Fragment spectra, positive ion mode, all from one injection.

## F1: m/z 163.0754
strong [over 20%]: m/z 105.0336 [C7H5O+ (loss of C3H6O)], 163.0755 [precursor]
weak [up to 20%]: m/z 106.0367, 116.9661, 139.9823
-> The ion is C10H11O2+. Eluted at 6 s.
Ranked candidates for C10H10O2 [M+H]+: Allyl benzoate, C=CCOC(=O)c1ccccc1 (0.48); Benzoylacetone, CC(=O)CC(=O)c1ccccc1 (0.17); none of these (0.35)

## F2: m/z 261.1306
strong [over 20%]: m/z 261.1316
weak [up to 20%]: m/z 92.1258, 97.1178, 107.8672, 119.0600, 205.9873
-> Unknown. Eluted at 13 s.

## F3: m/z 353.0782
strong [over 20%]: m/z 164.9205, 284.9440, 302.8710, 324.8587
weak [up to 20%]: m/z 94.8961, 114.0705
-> Unassigned. Eluted at 13 s.

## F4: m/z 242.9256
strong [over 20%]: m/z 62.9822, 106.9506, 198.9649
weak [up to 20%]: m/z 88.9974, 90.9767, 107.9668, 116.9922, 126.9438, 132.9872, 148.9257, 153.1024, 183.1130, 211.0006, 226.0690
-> Not annotated. Eluted at 15 s.

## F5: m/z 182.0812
strong [over 20%]: m/z 119.0492 [C8H7O+ (loss of CH5NO2)], 123.0441 [C7H7O2+ (loss of C2H5NO)], 136.0758 [C8H10NO+ (loss of CH2O2)], 147.0442 [C9H7O2+ (loss of H2O + NH3)], 165.0548 [C9H9O3+ (loss of NH3)], 182.0811 [precursor]
weak [up to 20%]: m/z 87.0442, 91.0543 [C7H7+ (loss of C2H5NO3)], 95.0492 [C6H7O+ (loss of C3H5NO2)], 96.0445, 131.0190, 137.0794, 154.0352
-> Level 2: Tyrosine | C9H11NO3 | [M+H]+ | NC(Cc1ccc(O)cc1)C(=O)O Regioisomers cannot be ruled out by MS2. Compound class: Organic acids and derivatives / Carboxylic acids and derivatives. Eluted at 21 s.

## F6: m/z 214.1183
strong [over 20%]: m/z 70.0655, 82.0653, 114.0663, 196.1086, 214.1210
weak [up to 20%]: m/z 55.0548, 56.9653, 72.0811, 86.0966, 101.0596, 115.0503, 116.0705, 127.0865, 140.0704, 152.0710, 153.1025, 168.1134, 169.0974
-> No annotation. Eluted at 22 s.

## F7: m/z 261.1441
strong [over 20%]: m/z 86.0966 [C5H12N+]
weak [up to 20%]: m/z 69.0703 [C5H9+], 130.0499 [C5H8NO3+], 146.0924, 148.0605 [C5H10NO4+], 261.1477 [precursor]
-> Putatively Leu-Glu (C11H20N2O5, [M+H]+): CC(C)CC(N)C(=O)NC(CCC(=O)O)C(=O)O The spectrum does not separate it from Isoleucylglutamate (CCC(C)C(N)C(=O)NC(CCC(=O)O)C(=O)O). (Organic acids and derivatives / Carboxylic acids and derivatives). Eluted at 23 s.

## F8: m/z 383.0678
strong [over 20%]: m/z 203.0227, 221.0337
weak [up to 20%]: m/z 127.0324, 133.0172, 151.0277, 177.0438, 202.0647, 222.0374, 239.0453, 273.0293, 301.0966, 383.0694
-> No annotation. Eluted at 25 s.

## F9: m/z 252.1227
strong [over 20%]: m/z 87.0442 [C4H7O2+], 152.0708 [C8H10NO2+], 166.0864 [C9H12NO2+ (loss of C4H6O2)], 252.1232 [precursor]
weak [up to 20%]: m/z 55.0548 [C4H7+], 59.0495 [C3H7O+], 83.0492 [C5H7O+], 84.0810 [C5H10N+], 101.0598 [C5H9O2+], 102.0549 [C4H8NO2+], 113.9635, 120.0808 [C8H10N+], 136.0618, 136.0752 [C8H10NO+], 148.0754 [C9H10NO+], 192.9848, 206.1183, 210.9948
-> The ion is C13H18NO4+. Eluted at 27 s.

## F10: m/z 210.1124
strong [over 20%]: m/z 55.0548 [C4H7+], 101.0598 [C5H9O2+], 110.0601 [C6H8NO+], 210.1127 [precursor]
weak [up to 20%]: m/z 59.0496 [C3H7O+], 70.0654 [C4H8N+], 83.0493 [C5H7O+], 109.0760, 111.0635, 164.0703 [C9H10NO2+ (loss of C2H6O)], 180.1023 [C10H14NO2+ (loss of CH2O)]
-> The ion is C11H16NO3+. Eluted at 27 s.
Ranked candidates for C11H15NO3 [M+H]+: 5-(4-methyl-2-oxo-1-pyridinyl)pentanoic acid, Cc1ccn(CCCCC(=O)O)c(=O)c1 (0.06); 5-(3-methyl-2-oxo-1-pyridinyl)pentanoic acid, Cc1cccn(CCCCC(=O)O)c1=O (0.04); none of these (0.90)

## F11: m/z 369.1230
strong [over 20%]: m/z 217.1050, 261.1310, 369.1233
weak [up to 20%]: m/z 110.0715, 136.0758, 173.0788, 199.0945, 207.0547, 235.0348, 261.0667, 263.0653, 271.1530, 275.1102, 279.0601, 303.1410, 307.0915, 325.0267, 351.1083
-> Unknown. Eluted at 29 s.

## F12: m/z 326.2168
strong [over 20%]: m/z 70.0655 [C4H8N+], 132.1021 [C6H14NO2+], 176.1285 [C8H18NO3+], 326.2172 [precursor]
weak [up to 20%]: m/z 72.0811 [C4H10N+], 86.0965 [C5H12N+], 88.0757 [C4H10NO+], 89.0599 [C4H9O2+], 101.0598 [C5H9O2+], 110.0712, 114.0914 [C6H12NO+], 156.0770, 208.0967, 220.1544 [C10H22NO4+], 227.1025, 261.1310, 264.1806 [C12H26NO5+ (loss of C2H6O2)], 265.1545
-> C14H32NO7+; most likely C14H31NO7 as [M+H]+. No structure assigned. Eluted at 31 s.
Ranked candidates for C14H31NO7 [M+H]+: OCCOCCNCCOCCOCCOCCOCCO (0.21); 2-[bis[2-[2-(2-hydroxyethoxy)ethoxy]ethyl]amino]ethanol, OCCOCCOCCN(CCO)CCOCCOCCO (0.13); OCCOCCOCCN(CCOCCO)CCOCCO (0.10); OCCOCCOCCNCCOCCOCCOCCO (0.09); none of these (0.47)

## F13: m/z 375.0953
strong [over 20%]: m/z 89.0598 [C4H9O2+], 143.0341 [C6H7O4+], 145.0497 [C6H9O4+], 225.0068 [C6H9O7S+]
weak [up to 20%]: m/z 73.0287, 84.0808, 86.0966, 99.0078, 99.0442 [C5H7O2+], 107.0705, 129.1022, 133.0861, 151.0969 [C6H15O4+], 195.1229 [C8H19O5+], 200.1397, 206.9956
-> C12H23O11S+; most likely C12H22O11S as [M+H]+. No structure assigned. Eluted at 32 s.
Ranked candidates for C12H22O11S [M+H]+: O=C(O)CC(C(=O)OCCOCCOCCOCCO)S(=O)(=O)O (in silico) (0.12); O=C(CC(C(=O)O)S(=O)(=O)O)OCCOCCOCCOCCO (in silico) (0.03); none of these (0.85)

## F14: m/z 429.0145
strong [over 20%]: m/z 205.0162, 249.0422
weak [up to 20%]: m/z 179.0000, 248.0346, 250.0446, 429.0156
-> Not annotated. Eluted at 33 s.

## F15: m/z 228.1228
strong [over 20%]: m/z 164.1074 [C10H14NO+ (loss of CH2O2 + H2O)], 182.1176 [C10H16NO2+ (loss of CH2O2)], 228.1221 [precursor]
weak [up to 20%]: m/z 70.0651 [C4H8N+], 74.0241 [C2H4NO2+], 84.0443 [C4H6NO+], 86.0967 [C5H12N+], 105.0696 [C8H9+], 116.0701 [C5H10NO2+], 119.0853 [C9H11+], 133.0314, 137.0960, 141.1016, 147.0800 [C10H11O+ (loss of CH7NO3)], 165.0902 [C10H13O2+ (loss of CH5NO2)], 166.0857 [C9H12NO2+ (loss of C2H6O2)], 183.1117, 210.1116
-> C11H18NO4+; most likely C11H17NO4 as [M+H]+. No structure assigned. Class: Carboxylic acids and derivatives. Eluted at 34 s.

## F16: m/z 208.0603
strong [over 20%]: m/z 108.0809 [C7H10N+ (loss of C3O4)], 162.0551 [C9H8NO2+ (loss of CH2O2)]
weak [up to 20%]: m/z 55.0548 [C4H7+], 83.0494, 87.0442 [C4H7O2+], 101.0598, 122.0967, 163.0587, 190.0499 [C10H8NO3+ (loss of H2O)]
-> C10H10NO4+; most likely C10H9NO4 as [M+H]+. No structure assigned. Eluted at 38 s.

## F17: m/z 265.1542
strong [over 20%]: m/z 165.1023 [C9H13N2O+], 265.1547 [precursor]
weak [up to 20%]: m/z 55.0548 [C4H7+], 59.0495, 83.0491 [C5H7O+], 84.0809, 87.0440 [C4H7O2+], 101.0597 [C5H9O2+], 116.0707 [C5H10NO2+], 122.0713, 136.0753, 141.0924, 166.0865 [C9H12NO2+ (loss of C5H9NO)], 248.1494
-> The ion is C14H21N2O3+. Eluted at 41 s.

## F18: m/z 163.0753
strong [over 20%]: m/z 105.0336 [C7H5O+ (loss of C3H6O)], 163.0754 [precursor]
weak [up to 20%]: m/z 59.0496 [C3H7O+], 87.0442 [C4H7O2+ (loss of C6H4)], 95.0493, 106.0369, 116.9660, 139.9823, 144.0445
-> The ion is C10H11O2+. Eluted at 46 s.
Ranked candidates for C10H10O2 [M+H]+: Allyl benzoate, C=CCOC(=O)c1ccccc1 (0.48); Benzoylacetone, CC(=O)CC(=O)c1ccccc1 (0.17); none of these (0.35)

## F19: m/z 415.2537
strong [over 20%]: m/z 89.0598 [C4H9O2+], 133.0861
weak [up to 20%]: m/z 87.0441 [C4H7O2+], 97.0015, 177.1123, 234.0209
-> Nonaethylene glycol, OCCOCCOCCOCCOCCOCCOCCOCCOCCO or a close isomer (C18H38O10, [M+H]+). Class: Organooxygen compounds. Eluted at 48 s.
Ranked candidates for C18H38O10 [M+H]+: Nonaethylene glycol, OCCOCCOCCOCCOCCOCCOCCOCCOCCO (0.46); none of these (0.54)

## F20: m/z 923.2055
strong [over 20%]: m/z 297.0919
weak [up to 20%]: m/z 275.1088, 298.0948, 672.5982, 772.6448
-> Unknown. Eluted at 54 s.

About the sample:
Organism or sample type: Homo sapiens
MS platform: Q Exactive
Study design: Study assesses how swabs used for collecting fecal samples affect LC-MS metabolomics. Swab types S1, S2 and S3 were extracted with water, ethanol or methanol at different concentrations, alongside swab-free blanks and fecal dilution series.
This injection: extract: 50% methanol; method: C18 RP-UHPLC Q Exactive positive; material: feces; swab type: S1
Dataset: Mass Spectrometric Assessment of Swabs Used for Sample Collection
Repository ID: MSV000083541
